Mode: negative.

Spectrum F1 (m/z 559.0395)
Main peaks (> 10 %)	285.041 [C15H9O6-] 96.960 [HO4S-] 59.014 [C2H3O2-]
Other peaks (≤ 10 %)	499.291 461.073 [C21H17O12-] 71.014
Result: Ion C21H19O16S-; neutral C21H20O16S, RDBE 12; structure open. CE 27.5.

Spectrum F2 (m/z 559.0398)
Main peaks (> 10 %)	96.960 [HO4S-]
Other peaks (≤ 10 %)	461.073 [C21H17O12-] 285.040 [C15H9O6-]
Result: Formula C21H20O16S ([M-H]-), rings plus double bonds: 12. No structure assigned. CE 27.5.

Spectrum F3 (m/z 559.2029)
Main peaks (> 10 %)	517.193 [C23H33O13-] 475.182 [C21H31O12-] 329.124 [C15H21O8-] 311.114 [C15H19O7-] 113.025 [C5H5O3-] 101.024 [C4H5O3-] 89.025 [C3H5O3-] 85.030 [C4H5O2-] 71.014 [C3H3O2-] 59.014 [C2H3O2-]
Result: The ion is C25H35O14-. (p = 1.00). CE 27.5.

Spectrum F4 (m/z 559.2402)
Main peaks (> 10 %)	559.240 [C26H39O13- precursor] 515.250 [C25H39O11-] 383.114 309.207 [C18H29O4-] 119.050 [C8H7O-] 101.025 [C4H5O3-] 71.014 [C3H3O2-] 59.014 [C2H3O2-]
Other peaks (≤ 10 %)	541.229 [C26H37O12-] 73.030 [C3H5O2-]
Result: Tentative composition C26H39O13-. (p = 0.84). CE 27.5.

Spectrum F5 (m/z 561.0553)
Main peaks (> 10 %)	96.960 [HO4S-]
Other peaks (≤ 10 %)	79.957
Result: Formula only (level 4): C21H22O16S, [M-H]-. CE 27.5.

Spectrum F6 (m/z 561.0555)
Main peaks (> 10 %)	96.960 [HO4S-]
Other peaks (≤ 10 %)	79.957 59.014 [C2H3O2-]
Result: Formula C21H22O16S ([M-H]-), rings plus double bonds: 11. No structure assigned. CE 27.5.

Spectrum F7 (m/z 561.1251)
Main peaks (> 10 %)	517.136 [C25H25O12-] 313.073 [C17H13O6-] 301.035 [C15H9O7-] 298.048 [C16H10O6-•] 283.025 269.047 164.983 136.988 69.088 69.083
Result: C26H25O14-; most likely C26H26O14 as [M-H]-. No structure assigned. (p = 0.99). CE 27.5.
Chance of each structure for C26H26O14 [M-H]-: COc1ccc(-c2cc(=O)c3c(O)c(OC)c(OC4OC(COC(=O)CC(=O)O)C(O)C(O)C4O)cc3o2)cc1 (in silico) 12%; none of these 88%

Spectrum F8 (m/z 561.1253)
Main peaks (> 10 %)	517.135 [C25H25O12-] 502.113 [C24H22O12-•] 313.072 [C17H13O6-] 298.048 [C16H10O6-•] 297.041 [C16H9O6-] 283.025 269.046 [C15H9O5-]
Other peaks (≤ 10 %)	518.139 201.056 [C12H9O3-] 136.988
Result: C26H25O14-; most likely C26H26O14 as [M-H]-. No structure assigned. (p = 0.99). CE 27.5.
Chance of each structure for C26H26O14 [M-H]-: COc1ccc(-c2cc(=O)c3c(O)c(OC)c(OC4OC(COC(=O)CC(=O)O)C(O)C(O)C4O)cc3o2)cc1 (in silico) 11%; none of these 89%

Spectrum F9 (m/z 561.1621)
Main peaks (> 10 %)	367.104 [C17H19O9-] 223.061 [C11H11O5-] 205.051 [C11H9O4-] 193.051 [C10H9O4-] 190.027 [C10H6O4-•] 178.027 [C9H6O4-•] 175.040 [C10H7O3-] 160.017 149.025 [C8H5O3-] 134.038 [C8H6O2-•]
Result: The ion is C27H29O13-. (p = 1.00). CE 27.5.

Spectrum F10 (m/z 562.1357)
Main peaks (> 10 %)	544.123 [C22H19FN7O9-] 482.124 [C21H17FN7O6-] 394.094 296.056 [C16H10NO5-] 270.077 [C15H12NO4-] 268.062 [C15H10NO4-] 247.062 242.082 [C14H12NO3-] 201.056 [C12H9O3-] 145.065
Result: Formula only (level 4): C22H22FN7O10, [M-H]-. CE 27.5.

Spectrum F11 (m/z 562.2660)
Main peaks (> 10 %)	273.150 [C17H21O3-] 255.139 [C17H19O2-] 171.066 [C8H11O4-] 163.077 [C10H11O2-] 139.040 [C7H7O3-] 119.087 [C9H11-] 115.076 [C6H11O2-] 115.040 [C5H7O3-] 113.061 [C6H9O2-] 101.061 [C5H9O2-]
Result: Formula only (level 4): ion C29H40NO10-; adduct uncertain. CE 27.5.

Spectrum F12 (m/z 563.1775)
Main peaks (> 10 %)	563.177 [C27H31O13- precursor] 179.035 [C9H7O4-] 161.025 [C9H5O3-] 135.045 [C8H7O2-] 133.030 [C8H5O2-]
Other peaks (≤ 10 %)	134.038 101.025 85.030 71.014 [C3H3O2-] 59.014 [C2H3O2-]
Result: C27H31O13-; most likely C27H32O13 as [M-H]-. No structure assigned. Class: Cinnamic acids and derivatives. (p = 1.00). CE 27.5.

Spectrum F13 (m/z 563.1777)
Main peaks (> 10 %)	137.025 [C7H5O3-] 93.035 [C6H5O-]
Result: C27H31O13-; most likely C27H32O13 as [M-H]-. No structure assigned. (p = 0.82). CE 27.5.

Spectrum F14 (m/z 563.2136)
Main peaks (> 10 %)	329.139 [C19H21O5-] 178.064 [C10H10O3-•] 175.077 [C11H11O2-] 160.053 [C10H8O2-•] 159.045 [C10H7O2-]
Other peaks (≤ 10 %)	314.116 192.080 177.056 161.061 [C10H9O2-] 121.030 [C7H5O2-]
Result: C28H35O12-; most likely C28H36O12 as [M-H]-. No structure assigned. Class: Lignan glycosides. (p = 0.98). CE 27.5.
Chance of each structure for C28H36O12 [M-H]-: COc1cc(CC2COC(c3ccc(OC4OC(COC(C)=O)C(O)C(O)C4O)c(OC)c3)C2CO)ccc1O 19%; none of these 81%

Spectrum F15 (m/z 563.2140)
Main peaks (> 10 %)	329.140 [C19H21O5-] 178.064 [C10H10O3-•] 175.077 [C11H11O2-] 160.053 [C10H8O2-•] 159.046 [C10H7O2-]
Other peaks (≤ 10 %)	192.079 177.056 [C10H9O3-] 173.061 [C11H9O2-] 161.061 [C10H9O2-] 121.030 [C7H5O2-]
Result: C28H35O12-; most likely C28H36O12 as [M-H]-. No structure assigned. Class: Lignan glycosides. (p = 0.98). CE 27.5.
Chance of each structure for C28H36O12 [M-H]-: COc1cc(CC2COC(c3ccc(OC4OC(COC(C)=O)C(O)C(O)C4O)c(OC)c3)C2CO)ccc1O 19%; none of these 81%

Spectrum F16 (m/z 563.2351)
Main peaks (> 10 %)	563.237 [C25H39O14- precursor] 113.025 [C5H5O3-] 85.030 [C4H5O2-] 75.009 [C2H3O3-] 71.014 [C3H3O2-] 59.014 [C2H3O2-]
Other peaks (≤ 10 %)	387.166 [C18H27O9-] 99.009 [C4H3O3-] 89.025 [C3H5O3-] 87.009 [C3H3O3-]
Result: C25H39O14-; most likely C25H40O14 as [M-H]-. No structure assigned. (p = 0.95). CE 27.5.

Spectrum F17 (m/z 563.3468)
Main peaks (> 10 %)	506.325 [C25H49NO7P-] 281.249 [C18H33O2-]
Other peaks (≤ 10 %)	557.350 358.413 336.769 242.080 [C7H17NO6P-] 152.995 112.051 78.959 [O3P-]
Result: C27H52N2O8P-; most likely C27H53N2O8P as [M-H]-. No structure assigned. (p = 0.96). CE 27.5.
Chance of each structure for C27H53N2O8P [M-H]-: CCCCCCCCC=CCCCCCCCC(=O)OCC(COP(=O)(O)OCCN(C)C)OC(=O)NC (in silico) 13%; none of these 87%

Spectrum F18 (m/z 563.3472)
Main peaks (> 10 %)	506.326 [C25H49NO7P-] 281.249 [C18H33O2-] 78.959 [O3P-]
Other peaks (≤ 10 %)	507.327 282.252 224.070 [C7H15NO5P-]
Result: C27H52N2O8P-; most likely C27H53N2O8P as [M-H]-. No structure assigned. Class: Glycerophospholipids. (p = 0.97). CE 27.5.
Chance of each structure for C27H53N2O8P [M-H]-: CCCCCCCCC=CCCCCCCCC(=O)OCC(COP(=O)(O)OCCN(C)C)OC(=O)NC (in silico) 13%; none of these 87%

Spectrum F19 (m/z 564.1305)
Main peaks (> 10 %)	564.130 [C32H22NO9- precursor] 546.120 [C32H20NO8-] 502.130 [C31H20NO6-] 460.068 [C24H14NO9-] 442.057 398.067 [C23H12NO6-] 294.005 270.077 [C15H12NO4-] 242.082 [C14H12NO3-] 198.020
Result: The ion is C32H22NO9-. (p = 0.97). CE 27.5.

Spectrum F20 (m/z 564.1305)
Main peaks (> 10 %)	564.130 [C32H22NO9- precursor] 546.120 [C32H20NO8-] 502.130 [C31H20NO6-] 460.068 [C24H14NO9-] 442.057 398.067 [C23H12NO6-] 294.005 270.077 [C15H12NO4-] 242.082 [C14H12NO3-] 198.020
Result: The ion is C32H22NO9-. (p = 0.97). CE 27.5.

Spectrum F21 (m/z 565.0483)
Main peaks (> 10 %)	565.048 [C15H23N2O17P2- precursor] 323.029 [C9H12N2O9P-] 158.926 96.970 [H2O4P-] 78.959 [O3P-]
Other peaks (≤ 10 %)	384.985 [C9H11N2O11P2-] 272.957 [C5H7O9P2-] 241.012 [C6H10O8P-] 211.001 [C5H8O7P-] 111.020 [C4H3N2O2-]
Result: [M-H]-, C15H24N2O17P2, O=c1ccn(C2OC(COP(=O)(O)OP(=O)(O)OC3OC(CO)C(O)C(O)C3O)C(O)C2O)c(=O)[nH]1, Uridine diphosphate glucose [level 2] A positional isomer or stereoisomer could give the same spectrum. Belongs to Pyrimidine nucleotides. CE 27.5.

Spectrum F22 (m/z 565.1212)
Main peaks (> 10 %)	197.046 [C9H9O5-] 193.051 [C10H9O4-] 173.009 [C6H5O6-] 147.030 [C5H7O5-] 134.038 [C8H6O2-•] 129.020 [C5H5O4-] 121.030 [C7H5O2-] 111.009 [C5H3O3-] 85.030 [C4H5O2-] 57.035 [C3H5O-]
Result: C25H25O15-; most likely C25H26O15 as [M-H]-. No structure assigned. (p = 0.97). CE 27.5.
Chance of each structure for C25H26O15 [M-H]-: COc1cc(C=CC(=O)OC(C(=O)O)C(O)C(O)C(OC(=O)c2cc(OC)c(O)c(OC)c2)C(=O)O)ccc1O (in silico) 9%; COc1cc(C=CC(=O)OC(C(O)C(=O)O)C(O)C(OC(=O)c2cc(OC)c(O)c(OC)c2)C(=O)O)ccc1O (in silico) 4%; COc1cc(C=CC(=O)OC(C(OC(=O)c2cc(OC)c(O)c(OC)c2)C(=O)O)C(O)C(O)C(=O)O)ccc1O (in silico) 3%; none of these 84%

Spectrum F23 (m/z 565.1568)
Main peaks (> 10 %)	367.103 [C17H19O9-] 205.051 [C11H9O4-] 197.046 [C9H9O5-] 190.027 [C10H6O4-•] 182.022 [C8H6O5-•] 153.056 [C8H9O3-] 123.009 121.030 [C7H5O2-]
Other peaks (≤ 10 %)	175.004 166.999
Result: Tentative composition C26H29O14-. (p = 0.90). CE 27.5.

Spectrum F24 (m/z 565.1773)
Main peaks (> 10 %)	461.167 [C20H29O12-] 103.004 [C3H3O4-] 59.014 [C2H3O2-]
Other peaks (≤ 10 %)	483.137 [C18H27O15-] 135.045 113.024 [C5H5O3-] 105.020 [C3H5O4-] 71.014
Result: The ion is C23H33O16-. (p = 0.90). CE 27.5.

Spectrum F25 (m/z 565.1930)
Main peaks (> 10 %)	167.035 [C8H7O4-] 123.045 [C7H7O2-] 91.019
Other peaks (≤ 10 %)	152.011 108.022 59.014
Result: C27H33O13-; most likely C27H34O13 as [M-H]-. No structure assigned. (p = 0.89). CE 27.5.

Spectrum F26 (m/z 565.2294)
Main peaks (> 10 %)	565.230 [C28H37O12- precursor] 523.219 [C26H35O11-] 505.208 [C26H33O10-] 361.166 [C20H25O6-] 328.132 [C19H20O5-•] 59.014 [C2H3O2-]
Other peaks (≤ 10 %)	165.056 [C9H9O3-] 122.038 121.030 [C7H5O2-] 71.014 [C3H3O2-]
Result: The ion is C28H37O12-. (p = 1.00). CE 27.5.

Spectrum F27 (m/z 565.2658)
Main peaks (> 10 %)	273.151 [C17H21O3-] 171.066 [C8H11O4-] 163.077 [C10H11O2-] 143.071 [C7H11O3-] 115.077 [C6H11O2-] 115.040 [C5H7O3-] 113.061 [C6H9O2-] 101.061 [C5H9O2-] 87.045 [C4H7O2-] 69.089
Result: Tentative composition C29H41O11-. (p = 0.82). CE 27.5.

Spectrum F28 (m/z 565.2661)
Main peaks (> 10 %)	565.266 [C29H41O11- precursor] 343.192 [C21H27O4-] 73.030 [C3H5O2-] 59.014 [C2H3O2-]
Other peaks (≤ 10 %)	138.032 137.025 [C7H5O3-] 113.025 [C5H5O3-] 101.025 [C4H5O3-] 85.030 [C4H5O2-] 71.014 [C3H3O2-]
Result: C29H41O11-; most likely C29H42O11 as [M-H]-. No structure assigned. Class: Steroids and steroid derivatives. (p = 0.94). CE 27.5.

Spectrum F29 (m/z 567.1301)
Main peaks (> 10 %)	567.130 [C32H23O10- precursor] 308.057 295.061 [C17H11O5-] 283.061 [C16H11O5-] 280.038 271.061 [C15H11O5-] 268.038 [C15H8O5-•] 243.066 [C14H11O4-] 124.017 [C6H4O3-•]
Other peaks (≤ 10 %)	139.004
Result: The ion is C32H23O10-. (p = 0.99). CE 27.5.

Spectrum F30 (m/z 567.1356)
Main peaks (> 10 %)	567.136 [C25H27O15- precursor] 447.115 [C18H23O13-] 429.104 [C18H21O12-] 152.012 [C7H4O4-•] 137.025 [C7H5O3-] 109.030 [C6H5O2-] 108.022 [C6H4O2-•] 93.035 [C6H5O-]
Other peaks (≤ 10 %)	387.145 [C21H23O7-] 61.988
Result: The ion is C25H27O15-. (p = 0.98). CE 27.5.

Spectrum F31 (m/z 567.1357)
Main peaks (> 10 %)	567.136 [C25H27O15- precursor] 399.093 [C17H19O11-] 167.035 [C8H7O4-] 153.020 [C7H5O4-] 152.012 [C7H4O4-•] 123.045 [C7H7O2-] 109.030 [C6H5O2-] 108.022 [C6H4O2-•]
Other peaks (≤ 10 %)	417.104 [C17H21O12-] 91.019
Result: The ion is C25H27O15-. (p = 1.00). CE 27.5.

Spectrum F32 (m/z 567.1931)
Main peaks (> 10 %)	523.204 [C22H35O14-] 397.099 [C14H21O13-] 193.035 [C6H9O7-] 113.025 [C5H5O3-] 89.025 [C3H5O3-] 85.030 [C4H5O2-] 75.009 [C2H3O3-] 72.993 [C2HO3-] 71.014 [C3H3O2-] 59.014 [C2H3O2-]
Result: The ion is C23H35O16-. (p = 0.97). CE 27.5.

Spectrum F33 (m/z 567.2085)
Main peaks (> 10 %)	357.135 [C20H21O6-] 181.051 [C9H9O4-] 151.040 [C8H7O3-] 136.017 [C7H4O3-•] 119.035 [C4H7O4-] 113.025 [C5H5O3-] 101.024 [C4H5O3-] 89.025 [C3H5O3-] 71.014 [C3H3O2-] 59.014 [C2H3O2-]
Result: The ion is C27H35O13-. Class: Lignan glycosides. (p = 1.00). CE 27.5.

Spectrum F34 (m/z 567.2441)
Main peaks (> 10 %)	567.245 [C28H39O12- precursor] 345.171 [C20H25O5-]
Other peaks (≤ 10 %)	405.193 [C22H29O7-] 363.181 [C20H27O6-] 331.155 [C19H23O5-] 327.160 [C20H23O4-] 301.145 [C18H21O4-] 261.077 [C14H13O5-] 217.050 [C12H9O4-] 59.014 [C2H3O2-]
Result: C28H39O12-; most likely C28H40O12 as [M-H]-. No structure assigned. Class: Prenol lipids. (p = 0.98). CE 27.5.

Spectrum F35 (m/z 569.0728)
Main peaks (> 10 %)	569.073 [C30H17O12- precursor] 443.041 417.062 [C23H13O8-] 297.041 [C16H9O6-] 279.030 255.030 227.035 [C13H7O4-] 151.004 107.014 65.003 [C4HO-]
Result: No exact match. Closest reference: 3,8'-Biapigenin, O=c1c(-c2c(O)cc(O)c3c(=O)cc(-c4ccc(O)cc4)oc23)c(-c2ccc(O)cc2)oc2cc(O)cc(O)c12 ([M-H]- 537.0827), shifted by +31.9898 (+O2). Ion C30H17O12-, neutral C30H18O12. The link is tentative. CE 27.5.

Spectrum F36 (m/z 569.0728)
Main peaks (> 10 %)	569.073 [C30H17O12- precursor] 443.041 417.062 [C23H13O8-] 297.041 [C16H9O6-] 279.030 255.030 227.035 [C13H7O4-] 151.004 107.014 65.003 [C4HO-]
Result: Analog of 3,8'-Biapigenin (O=c1c(-c2c(O)cc(O)c3c(=O)cc(-c4ccc(O)cc4)oc23)c(-c2ccc(O)cc2)oc2cc(O)cc(O)c12); mass difference +31.9898, +O2. So [M-H]- of C30H18O12. The scaffold is a hypothesis. CE 27.5.

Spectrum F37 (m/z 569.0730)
Main peaks (> 10 %)	569.073 [C30H17O12- precursor] 423.036 [C21H11O10-] 283.025 271.024 255.030 139.004 111.009 [C5H3O3-]
Other peaks (≤ 10 %)	377.029 299.020 141.019 [C6H5O4-]
Result: C30H17O12-; most likely C30H18O12 as [M-H]-. No structure assigned. (p = 1.00). CE 27.5.

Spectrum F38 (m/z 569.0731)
Main peaks (> 10 %)	569.073 [C30H17O12- precursor] 443.041 417.062 [C23H13O8-] 255.030 151.004
Other peaks (≤ 10 %)	407.041 [C21H11O9-] 285.041 [C15H9O6-] 227.036 [C13H7O4-] 117.035 [C8H5O-] 65.003 [C4HO-]
Result: C30H17O12-; most likely C30H18O12 as [M-H]-. No structure assigned. (p = 0.96). CE 27.5.

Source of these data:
Organism listed for the study: Scutellaria barbata
MS platform: Q Exactive
Data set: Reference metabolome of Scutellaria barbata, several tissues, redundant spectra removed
